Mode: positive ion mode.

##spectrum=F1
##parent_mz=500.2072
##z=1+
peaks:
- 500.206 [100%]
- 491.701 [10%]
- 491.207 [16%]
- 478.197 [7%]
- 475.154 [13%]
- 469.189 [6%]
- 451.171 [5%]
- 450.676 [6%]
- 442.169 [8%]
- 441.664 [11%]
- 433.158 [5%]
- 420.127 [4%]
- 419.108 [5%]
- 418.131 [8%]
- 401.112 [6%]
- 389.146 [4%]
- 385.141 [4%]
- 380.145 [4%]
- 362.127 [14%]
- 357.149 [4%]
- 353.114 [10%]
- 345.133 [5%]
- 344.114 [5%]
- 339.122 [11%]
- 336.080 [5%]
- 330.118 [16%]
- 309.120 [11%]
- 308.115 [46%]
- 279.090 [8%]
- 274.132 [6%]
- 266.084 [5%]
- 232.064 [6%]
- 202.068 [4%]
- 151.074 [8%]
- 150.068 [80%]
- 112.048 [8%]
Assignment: Level 4: C24H24F3N7O2 | [M+H]+. RT = 1.9 min.
Peaks: 150.068 C4H9FN3O2+ | 202.068 C9H10F2NO2+ | 308.115 C16H14N5O2+ | 339.122 C21H15N4O+ | 362.127 C21H17FN3O2+ | 389.146 C21H20F3N2O2+ | 500.206 C24H25F3N7O2+ precursor

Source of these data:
Organism listed for the study: Rivulariaceae
Instrument: maXis
Preparation in this study: Cyanobacteria extracts and SPE fractions; UltiMate 3000 UPLC, Kinetex 1.7 um C18 column (50x2.1 mm), maXis Impact HD Q-TOF, ESI.
Method: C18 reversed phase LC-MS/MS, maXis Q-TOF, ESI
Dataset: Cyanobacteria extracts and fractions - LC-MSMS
